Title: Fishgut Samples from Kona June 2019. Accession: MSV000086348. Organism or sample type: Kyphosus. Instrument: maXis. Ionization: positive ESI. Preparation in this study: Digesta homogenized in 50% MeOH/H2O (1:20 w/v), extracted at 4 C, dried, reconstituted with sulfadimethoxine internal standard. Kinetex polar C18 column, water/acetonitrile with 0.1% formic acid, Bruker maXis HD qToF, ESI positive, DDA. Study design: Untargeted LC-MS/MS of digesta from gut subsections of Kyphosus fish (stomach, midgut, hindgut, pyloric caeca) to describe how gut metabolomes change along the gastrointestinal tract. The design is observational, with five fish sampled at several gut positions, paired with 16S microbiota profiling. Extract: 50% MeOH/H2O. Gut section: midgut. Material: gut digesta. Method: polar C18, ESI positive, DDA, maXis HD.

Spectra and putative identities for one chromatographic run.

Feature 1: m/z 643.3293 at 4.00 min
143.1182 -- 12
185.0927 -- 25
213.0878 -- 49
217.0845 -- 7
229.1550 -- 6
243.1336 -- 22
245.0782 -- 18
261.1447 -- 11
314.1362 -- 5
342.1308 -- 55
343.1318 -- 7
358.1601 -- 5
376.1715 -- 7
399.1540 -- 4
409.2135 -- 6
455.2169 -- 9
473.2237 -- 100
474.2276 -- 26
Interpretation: C28H47N6O11+; most likely C28H46N6O11 as [M+H]+. No structure assigned. Class: Polypeptides.
Assigned peaks: 143.1182: C7H15N2O+; 185.0927: C8H13N2O3+; 213.0878: C9H13N2O4+; 217.0845: C9H9N6O+; 229.1550: C11H21N2O3+; 261.1447: C11H21N2O5+; 314.1362: C13H20N3O6+; 342.1308: C14H20N3O7+; 376.1715: C15H26N3O8+

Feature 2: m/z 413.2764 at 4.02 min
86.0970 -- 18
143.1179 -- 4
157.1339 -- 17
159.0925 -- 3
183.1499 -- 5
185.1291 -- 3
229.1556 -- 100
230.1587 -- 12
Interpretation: C20H37N4O5+; most likely C20H36N4O5 as [M+H]+. No structure assigned.
Assigned peaks: 86.0970: C5H12N+; 157.1339: C8H17N2O+; 183.1499: C10H19N2O+; 229.1556: C11H21N2O3+

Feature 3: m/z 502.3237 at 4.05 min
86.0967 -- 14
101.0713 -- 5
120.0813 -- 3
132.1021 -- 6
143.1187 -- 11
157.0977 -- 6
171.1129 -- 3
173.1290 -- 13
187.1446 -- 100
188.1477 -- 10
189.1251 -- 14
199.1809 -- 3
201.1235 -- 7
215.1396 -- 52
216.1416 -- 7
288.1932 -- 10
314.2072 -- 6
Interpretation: C23H44N5O7+; most likely C23H43N5O7 as [M+H]+. No structure assigned.
Assigned peaks: 86.0967: C5H12N+; 101.0713: C4H9N2O+; 132.1021: C6H14NO2+; 143.1187: C7H15N2O+; 157.0977: C7H13N2O2+; 173.1290: C8H17N2O2+; 187.1446: C9H19N2O2+; 201.1235: C9H17N2O3+; 215.1396: C10H19N2O3+; 288.1932: C13H26N3O4+; 314.2072: C15H28N3O4+

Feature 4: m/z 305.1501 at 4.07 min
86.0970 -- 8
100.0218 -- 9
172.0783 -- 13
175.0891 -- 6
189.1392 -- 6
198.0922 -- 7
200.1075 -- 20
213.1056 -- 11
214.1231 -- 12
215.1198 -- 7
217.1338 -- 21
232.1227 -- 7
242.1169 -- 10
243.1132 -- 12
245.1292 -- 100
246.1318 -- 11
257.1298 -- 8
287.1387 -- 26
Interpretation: C16H21N2O4+; most likely C16H20N2O4 as [M+H]+. No structure assigned. Class: Pyrrolines.
Assigned peaks: 86.0970: C5H12N+; 189.1392: C12H17N2+; 198.0922: C13H12NO+; 200.1075: C13H14NO+; 214.1231: C14H16NO+ loss of C2H5NO3; 217.1338: C13H17N2O+ loss of C3H4O3; 243.1132: C14H15N2O2+ loss of C2H6O2; 245.1292: C14H17N2O2+ loss of C2H4O2; 257.1298: C15H17N2O2+ loss of CH4O2; 287.1387: C16H19N2O3+ loss of H2O
Candidates for C16H20N2O4 [M+H]+, with the chance of each: CCC1=C(C=C2NC(=O)C(CCC(=O)O)=C2C)NC(=O)C1C, p=0.20; CCC1C(=O)NC(C=C2NC(=O)C(CCC(=O)O)=C2C)=C1C, p=0.17; other, p=0.63

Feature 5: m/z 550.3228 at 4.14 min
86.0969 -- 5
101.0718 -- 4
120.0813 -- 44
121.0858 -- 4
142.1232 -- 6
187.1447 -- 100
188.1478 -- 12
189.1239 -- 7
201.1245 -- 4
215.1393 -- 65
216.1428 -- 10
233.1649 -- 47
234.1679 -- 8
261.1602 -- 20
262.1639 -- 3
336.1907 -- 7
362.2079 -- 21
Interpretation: C27H44N5O7+; most likely C27H43N5O7 as [M+H]+. No structure assigned.
Assigned peaks: 86.0969: C5H12N+; 101.0718: C4H9N2O+; 120.0813: C8H10N+; 142.1232: C8H16NO+; 187.1447: C9H19N2O2+; 189.1239: C8H17N2O3+; 201.1245: C9H17N2O3+; 215.1393: C10H19N2O3+; 233.1649: C14H21N2O+; 261.1602: C15H21N2O2+; 362.2079: C19H28N3O4+

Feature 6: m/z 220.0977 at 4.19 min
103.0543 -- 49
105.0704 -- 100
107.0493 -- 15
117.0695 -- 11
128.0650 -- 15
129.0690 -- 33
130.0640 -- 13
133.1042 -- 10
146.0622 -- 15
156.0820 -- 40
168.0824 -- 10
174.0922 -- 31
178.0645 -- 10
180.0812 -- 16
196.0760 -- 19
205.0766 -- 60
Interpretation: Composition C12H14NO3+; not identified further.
Assigned peaks: 103.0543: C8H7+; 105.0704: C8H9+; 107.0493: C7H7O+; 117.0695: C9H9+; 156.0820: C11H10N+ loss of CH2O2 + H2O; 174.0922: C11H12NO+ loss of CH2O2

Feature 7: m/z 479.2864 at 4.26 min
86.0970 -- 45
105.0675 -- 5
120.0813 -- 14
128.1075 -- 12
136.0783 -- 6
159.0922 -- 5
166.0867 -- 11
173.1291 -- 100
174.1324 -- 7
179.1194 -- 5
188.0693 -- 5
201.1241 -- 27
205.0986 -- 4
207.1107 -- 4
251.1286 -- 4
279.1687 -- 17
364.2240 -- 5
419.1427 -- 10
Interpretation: C24H39N4O6+; most likely C24H38N4O6 as [M+H]+. No structure assigned.
Assigned peaks: 86.0970: C5H12N+; 120.0813: C8H10N+; 128.1075: C7H14NO+; 159.0922: C10H11N2+; 166.0867: C9H12NO2+; 173.1291: C8H17N2O2+; 201.1241: C9H17N2O3+; 364.2240: C19H30N3O4+
Candidates for C24H38N4O6 [M+H]+, with the chance of each: CCC(C)C(NC(=O)C(NC(=O)C(N)C(C)O)C(C)C)C(=O)NC(Cc1ccccc1)C(=O)O (in silico), p=0.14; CC(C)CC(NC(=O)C(NC(=O)C(N)C(C)O)C(C)C)C(=O)NC(Cc1ccccc1)C(=O)O (in silico), p=0.05; other, p=0.81

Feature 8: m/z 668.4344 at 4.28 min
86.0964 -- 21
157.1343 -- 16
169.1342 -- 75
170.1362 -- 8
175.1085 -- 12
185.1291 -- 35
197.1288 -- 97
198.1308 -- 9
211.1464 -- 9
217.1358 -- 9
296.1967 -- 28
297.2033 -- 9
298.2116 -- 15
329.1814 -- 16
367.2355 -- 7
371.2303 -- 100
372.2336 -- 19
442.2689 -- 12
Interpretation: C32H58N7O8+; most likely C32H57N7O8 as [M+H]+. No structure assigned.
Assigned peaks: 86.0964: C5H12N+; 157.1343: C8H17N2O+; 169.1342: C9H17N2O+; 175.1085: C7H15N2O3+; 185.1291: C9H17N2O2+; 197.1288: C10H17N2O2+; 296.1967: C15H26N3O3+; 298.2116: C13H26N6O2+•; 371.2303: C17H31N4O5+

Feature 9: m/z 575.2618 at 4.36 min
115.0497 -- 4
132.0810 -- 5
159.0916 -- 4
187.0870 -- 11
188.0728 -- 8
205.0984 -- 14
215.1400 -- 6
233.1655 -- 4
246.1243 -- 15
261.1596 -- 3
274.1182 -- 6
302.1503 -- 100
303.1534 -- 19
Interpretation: Composition C30H35N6O6+; not identified further. Class: Polypeptides.
Assigned peaks: 115.0497: C4H7N2O2+; 132.0810: C9H10N+; 159.0916: C10H11N2+; 187.0870: C11H11N2O+; 205.0984: C11H13N2O2+; 215.1400: C10H19N2O3+; 246.1243: C13H16N3O2+; 302.1503: C16H20N3O3+

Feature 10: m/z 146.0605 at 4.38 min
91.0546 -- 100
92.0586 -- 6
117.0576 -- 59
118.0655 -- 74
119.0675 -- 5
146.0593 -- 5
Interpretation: Composition C9H8NO+; not identified further.
Assigned peaks: 91.0546: C7H7+ loss of C2HNO; 117.0576: C8H7N+•; 118.0655: C8H8N+ loss of CO; 146.0593: C9H8NO+ (precursor)

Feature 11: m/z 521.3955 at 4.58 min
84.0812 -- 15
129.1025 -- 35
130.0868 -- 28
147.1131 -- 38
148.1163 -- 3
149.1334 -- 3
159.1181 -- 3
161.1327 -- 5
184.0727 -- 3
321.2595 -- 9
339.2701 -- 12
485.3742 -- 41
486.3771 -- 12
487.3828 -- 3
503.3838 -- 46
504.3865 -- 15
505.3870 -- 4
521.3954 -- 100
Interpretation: Lys-DCA, CC(CCC(=O)NC(CCCCN)C(=O)O)C1CCC2C3CCC4CC(O)CCC4(C)C3CC(O)C12C or a close isomer (C30H52N2O5, [M+H]+).
Assigned peaks: 84.0812: C5H10N+; 129.1025: C6H13N2O+; 130.0868: C6H12NO2+; 147.1131: C6H15N2O2+; 149.1334: C11H17+; 159.1181: C12H15+; 161.1327: C12H17+; 485.3742: C30H49N2O3+ loss of 2 H2O; 503.3838: C30H51N2O4+ loss of H2O; 521.3954: C30H53N2O5+ (precursor)
Candidates for C30H52N2O5 [M+H]+, with the chance of each: Lys-DCA, CC(CCC(=O)NC(CCCCN)C(=O)O)C1CCC2C3CCC4CC(O)CCC4(C)C3CC(O)C12C, p=0.15; CC(CCC(=O)NCCCCC(N)C(=O)O)C1CCC2C3CCC4CC(O)CCC4(C)C3CC(O)C12C, p=0.03; other, p=0.82

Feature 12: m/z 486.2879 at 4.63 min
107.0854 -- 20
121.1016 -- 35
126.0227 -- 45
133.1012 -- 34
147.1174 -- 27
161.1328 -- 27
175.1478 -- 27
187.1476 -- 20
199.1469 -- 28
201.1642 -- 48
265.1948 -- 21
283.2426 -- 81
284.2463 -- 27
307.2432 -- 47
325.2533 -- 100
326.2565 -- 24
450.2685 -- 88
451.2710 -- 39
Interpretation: [M+H]+ of C25H43NO6S; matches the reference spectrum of CC(CC(=O)NCCS(=O)(=O)O)C1CCC2C3C(O)CC4CC(O)CCC4(C)C3CCC12C.
Assigned peaks: 107.0854: C8H11+; 121.1016: C9H13+; 126.0227: C2H8NO3S+; 133.1012: C10H13+; 147.1174: C11H15+; 161.1328: C12H17+; 175.1478: C13H19+; 201.1642: C15H21+; 265.1948: C20H25+; 283.2426: C21H31+; 307.2432: C23H31+; 325.2533: C23H33O+; 450.2685: C25H40NO4S+ loss of 2 H2O

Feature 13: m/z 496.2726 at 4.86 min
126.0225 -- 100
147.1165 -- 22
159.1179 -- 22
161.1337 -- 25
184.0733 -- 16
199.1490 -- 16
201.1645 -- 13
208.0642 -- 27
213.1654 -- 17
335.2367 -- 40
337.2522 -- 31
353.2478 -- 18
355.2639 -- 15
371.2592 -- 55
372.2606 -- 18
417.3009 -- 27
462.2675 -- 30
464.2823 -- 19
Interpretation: Ion formula probably C26H42NO6S+.
Assigned peaks: 126.0225: C2H8NO3S+; 147.1165: C11H15+; 159.1179: C12H15+; 161.1337: C12H17+; 184.0733: C9H12O4+•; 199.1490: C15H19+; 201.1645: C15H21+; 208.0642: C7H14NO4S+; 213.1654: C16H21+; 335.2367: C24H31O+; 337.2522: C24H33O+; 353.2478: C24H33O2+; 355.2639: C24H35O2+; 371.2592: C24H35O3+; 417.3009: C26H41O4+ loss of HNO2S

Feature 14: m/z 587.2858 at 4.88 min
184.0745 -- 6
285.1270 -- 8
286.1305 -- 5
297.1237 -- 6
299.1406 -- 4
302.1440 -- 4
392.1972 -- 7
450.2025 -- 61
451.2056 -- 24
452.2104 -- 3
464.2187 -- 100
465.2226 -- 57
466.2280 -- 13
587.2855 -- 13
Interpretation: C33H39N4O6+; most likely C33H38N4O6 as [M+H]+. No structure assigned.
Assigned peaks: 286.1305: C13H20NO6+; 297.1237: C17H17N2O3+; 392.1972: C23H26N3O3+; 450.2025: C25H28N3O5+; 464.2187: C26H30N3O5+; 587.2855: C33H39N4O6+ (precursor)
Candidates for C33H38N4O6 [M+H]+, with the chance of each: C=CC1=C(C)C(Cc2[nH]c(C=c3[nH]c(=CC4=NC(=O)C(C)C4=CC)c(C)c3CCC(=O)O)c(CCC(=O)O)c2C)NC1=O, p=0.30; other, p=0.70

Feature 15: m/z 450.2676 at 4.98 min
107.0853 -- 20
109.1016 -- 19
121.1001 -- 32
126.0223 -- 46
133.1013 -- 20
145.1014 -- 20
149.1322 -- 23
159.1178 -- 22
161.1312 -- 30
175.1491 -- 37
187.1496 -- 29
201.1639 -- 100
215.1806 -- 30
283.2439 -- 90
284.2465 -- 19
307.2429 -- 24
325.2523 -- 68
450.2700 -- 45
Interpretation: Composition C25H40NO4S+; not identified further.
Assigned peaks: 107.0853: C8H11+; 109.1016: C8H13+; 126.0223: C2H8NO3S+; 133.1013: C10H13+; 145.1014: C11H13+; 149.1322: C11H17+; 159.1178: C12H15+; 175.1491: C13H19+; 187.1496: C14H19+; 201.1639: C15H21+; 215.1806: C16H23+; 283.2439: C21H31+; 307.2429: C23H31+; 325.2523: C23H33O+; 450.2700: C25H40NO4S+ (precursor)

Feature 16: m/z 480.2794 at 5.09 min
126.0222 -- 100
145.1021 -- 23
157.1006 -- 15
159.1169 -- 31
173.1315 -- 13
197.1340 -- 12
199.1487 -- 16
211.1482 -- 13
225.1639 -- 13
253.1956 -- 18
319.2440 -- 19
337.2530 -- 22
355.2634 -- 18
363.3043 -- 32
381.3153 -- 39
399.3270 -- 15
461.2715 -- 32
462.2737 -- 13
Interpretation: Composition C26H42NO5S+; not identified further.
Assigned peaks: 126.0222: C2H8NO3S+; 145.1021: C11H13+; 157.1006: C12H13+; 159.1169: C12H15+; 197.1340: C15H17+; 199.1487: C15H19+; 211.1482: C16H19+; 225.1639: C17H21+; 253.1956: C19H25+; 319.2440: C24H31+; 337.2530: C24H33O+; 355.2634: C24H35O2+

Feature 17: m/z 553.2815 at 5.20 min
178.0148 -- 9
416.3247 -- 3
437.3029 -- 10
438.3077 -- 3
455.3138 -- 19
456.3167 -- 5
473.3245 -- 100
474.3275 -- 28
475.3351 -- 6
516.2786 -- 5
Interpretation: C27H46NaO8S+; most likely C27H46O8S as [M+Na]+. No structure assigned. Class: Steroids and steroid derivatives.
Assigned peaks: 455.3138: C27H44NaO4+ loss of H2O4S; 473.3245: C27H46NaO5+ loss of SO3

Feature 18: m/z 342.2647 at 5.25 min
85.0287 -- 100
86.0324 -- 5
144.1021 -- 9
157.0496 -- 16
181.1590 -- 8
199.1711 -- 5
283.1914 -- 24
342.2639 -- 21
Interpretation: acylcarnitine; CAR 12:1; C19H35NO4; [M+H]+.
Assigned peaks: 85.0287: C4H5O2+; 144.1021: C7H14NO2+; 157.0496: C7H9O4+; 181.1590: C12H21O+; 283.1914: C16H27O4+ loss of C3H9N; 342.2639: C19H36NO4+ (precursor)

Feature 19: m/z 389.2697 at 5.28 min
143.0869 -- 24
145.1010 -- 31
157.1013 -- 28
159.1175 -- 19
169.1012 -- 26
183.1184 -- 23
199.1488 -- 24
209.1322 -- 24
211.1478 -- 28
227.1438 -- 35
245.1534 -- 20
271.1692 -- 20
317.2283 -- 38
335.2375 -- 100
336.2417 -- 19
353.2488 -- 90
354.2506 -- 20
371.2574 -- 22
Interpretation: Composition C24H37O4+; not identified further. Class: Steroids and steroid derivatives.
Assigned peaks: 143.0869: C11H11+; 145.1010: C11H13+; 157.1013: C12H13+; 159.1175: C12H15+; 169.1012: C13H13+; 199.1488: C15H19+; 209.1322: C16H17+; 211.1478: C16H19+; 227.1438: C16H19O+; 245.1534: C16H21O2+; 271.1692: C18H23O2+; 317.2283: C24H29+ loss of H8O4; 335.2375: C24H31O+ loss of 3 H2O; 353.2488: C24H33O2+ loss of 2 H2O; 371.2574: C24H35O3+ loss of H2O

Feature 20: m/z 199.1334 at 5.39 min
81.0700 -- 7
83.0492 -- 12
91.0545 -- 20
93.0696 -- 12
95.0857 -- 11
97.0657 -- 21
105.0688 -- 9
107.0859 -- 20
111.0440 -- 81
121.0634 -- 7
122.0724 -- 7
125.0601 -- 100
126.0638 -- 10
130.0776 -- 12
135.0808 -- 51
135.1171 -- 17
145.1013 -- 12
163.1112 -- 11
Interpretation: C11H19O3+; most likely C11H18O3 as [M+H]+. No structure assigned.
Assigned peaks: 81.0700: C6H9+; 83.0492: C5H7O+; 91.0545: C7H7+; 93.0696: C7H9+; 95.0857: C7H11+; 97.0657: C6H9O+; 107.0859: C8H11+ loss of C3H8O3; 111.0440: C6H7O2+ loss of C5H12O; 125.0601: C7H9O2+ loss of C4H10O; 130.0776: C10H10+•; 135.0808: C9H11O+ loss of C2H8O2; 135.1171: C10H15+ loss of CH2O2 + H2O; 145.1013: C11H13+ loss of 3 H2O; 163.1112: C11H15O+ loss of 2 H2O
